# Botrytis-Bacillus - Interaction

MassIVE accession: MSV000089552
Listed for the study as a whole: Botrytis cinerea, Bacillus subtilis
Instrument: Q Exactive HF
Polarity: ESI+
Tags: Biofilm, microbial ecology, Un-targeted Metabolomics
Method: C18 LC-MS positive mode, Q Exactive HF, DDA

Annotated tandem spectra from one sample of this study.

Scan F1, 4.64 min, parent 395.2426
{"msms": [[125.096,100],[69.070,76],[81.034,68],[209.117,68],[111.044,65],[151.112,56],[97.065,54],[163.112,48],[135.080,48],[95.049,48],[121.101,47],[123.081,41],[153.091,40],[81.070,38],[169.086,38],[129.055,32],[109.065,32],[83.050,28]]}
The ion is C22H35O6+. Estimated probability 0.99.
Fragment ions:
m/z 69.070 C5H9+
m/z 81.034 C5H5O+
m/z 81.070 C6H9+
m/z 83.050 C5H7O+
m/z 95.049 C6H7O+
m/z 97.065 C6H9O+
m/z 109.065 C7H9O+
m/z 111.044 C6H7O2+
m/z 121.101 C9H13+
m/z 123.081 C8H11O+
m/z 125.096 C8H13O+
m/z 129.055 C6H9O3+
m/z 135.080 C9H11O+
m/z 151.112 C10H15O+
m/z 153.091 C9H13O2+
m/z 163.112 C11H15O+
m/z 169.086 C9H13O3+
m/z 209.117 C12H17O3+

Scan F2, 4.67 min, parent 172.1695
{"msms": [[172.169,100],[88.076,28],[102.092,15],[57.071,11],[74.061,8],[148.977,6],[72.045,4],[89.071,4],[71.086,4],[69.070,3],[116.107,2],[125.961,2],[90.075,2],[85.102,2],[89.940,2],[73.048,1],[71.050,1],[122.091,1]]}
C10H22NO+; most likely C10H21NO as [M+H]+. No structure assigned. Estimated probability 0.98.
Ranked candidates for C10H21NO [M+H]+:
Decanamide, CCCCCCCCCC(N)=O, p=49%
not listed, p=51%
Fragment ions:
m/z 57.071 C4H9+
m/z 69.070 C5H9+
m/z 71.050 C4H7O+
m/z 71.086 C5H11+
m/z 72.045 C3H6NO+
m/z 74.061 C3H8NO+
m/z 85.102 C6H13+
m/z 88.076 C4H10NO+
m/z 102.092 C5H12NO+
m/z 116.107 C6H14NO+
m/z 172.169 C10H22NO+ (precursor)

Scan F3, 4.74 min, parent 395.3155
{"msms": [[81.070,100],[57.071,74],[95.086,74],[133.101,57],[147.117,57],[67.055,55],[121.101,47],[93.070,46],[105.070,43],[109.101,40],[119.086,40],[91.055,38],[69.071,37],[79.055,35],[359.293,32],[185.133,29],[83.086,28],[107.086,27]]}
The ion is C24H43O4+. Estimated probability 0.98.
Fragment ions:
m/z 57.071 C4H9+
m/z 67.055 C5H7+
m/z 69.071 C5H9+
m/z 79.055 C6H7+
m/z 81.070 C6H9+
m/z 83.086 C6H11+
m/z 91.055 C7H7+
m/z 93.070 C7H9+
m/z 95.086 C7H11+
m/z 105.070 C8H9+
m/z 107.086 C8H11+
m/z 109.101 C8H13+
m/z 119.086 C9H11+
m/z 121.101 C9H13+
m/z 133.101 C10H13+
m/z 147.117 C11H15+
m/z 185.133 C14H17+

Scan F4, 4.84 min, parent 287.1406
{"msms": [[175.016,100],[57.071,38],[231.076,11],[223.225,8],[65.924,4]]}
C14H24O4P+; most likely C14H23O4P as [M+H]+. No structure assigned. Estimated probability 0.94.
Ranked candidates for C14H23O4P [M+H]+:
(2,4-ditert-butylphenyl) dihydrogen phosphate, CC(C)(C)c1ccc(OP(=O)(O)O)c(C(C)(C)C)c1, p=33%
(3,5-ditert-butylphenyl) dihydrogen phosphate, CC(C)(C)c1cc(OP(=O)(O)O)cc(C(C)(C)C)c1, p=5%
not listed, p=62%
Fragment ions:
m/z 57.071 C4H9+
m/z 175.016 C6H8O4P+

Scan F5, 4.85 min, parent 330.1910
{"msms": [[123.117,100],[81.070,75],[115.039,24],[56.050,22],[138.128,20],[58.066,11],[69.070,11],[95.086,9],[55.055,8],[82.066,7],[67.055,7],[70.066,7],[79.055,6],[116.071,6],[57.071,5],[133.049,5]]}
C16H28NO6+; most likely C16H27NO6 as [M+H]+. No structure assigned. Estimated probability 0.96.
Fragment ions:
m/z 55.055 C4H7+
m/z 56.050 C3H6N+
m/z 57.071 C4H9+
m/z 58.066 C3H8N+
m/z 67.055 C5H7+
m/z 69.070 C5H9+
m/z 70.066 C4H8N+
m/z 79.055 C6H7+
m/z 81.070 C6H9+
m/z 82.066 C5H8N+
m/z 95.086 C7H11+
m/z 115.039 C5H7O3+
m/z 116.071 C5H10NO2+
m/z 123.117 C9H15+
m/z 133.049 C5H9O4+
m/z 138.128 C9H16N+

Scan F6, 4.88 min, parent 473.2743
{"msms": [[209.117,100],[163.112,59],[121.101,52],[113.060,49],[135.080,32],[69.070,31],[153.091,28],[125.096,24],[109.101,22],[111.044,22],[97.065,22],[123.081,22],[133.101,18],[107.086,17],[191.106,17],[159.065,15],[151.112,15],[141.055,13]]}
The ion is C24H41O9+. Estimated probability 0.92.
Fragment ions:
m/z 69.070 C5H9+
m/z 97.065 C6H9O+
m/z 107.086 C8H11+
m/z 109.101 C8H13+
m/z 111.044 C6H7O2+
m/z 113.060 C6H9O2+
m/z 121.101 C9H13+
m/z 123.081 C8H11O+
m/z 125.096 C8H13O+
m/z 133.101 C10H13+
m/z 135.080 C9H11O+
m/z 141.055 C7H9O3+
m/z 151.112 C10H15O+
m/z 153.091 C9H13O2+
m/z 159.065 C7H11O4+
m/z 163.112 C11H15O+
m/z 191.106 C12H15O2+
m/z 209.117 C12H17O3+

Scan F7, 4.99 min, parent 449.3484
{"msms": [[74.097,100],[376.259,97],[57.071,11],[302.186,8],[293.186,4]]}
No confident match or formula.

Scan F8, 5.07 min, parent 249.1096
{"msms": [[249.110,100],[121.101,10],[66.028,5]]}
C12H18NaO4+; most likely C12H18O4 as [M+Na]+. No structure assigned. This ion alone may not settle the call. Estimated probability 0.90.
Fragment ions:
m/z 121.101 C9H13+
m/z 249.110 C12H18NaO4+ (precursor)
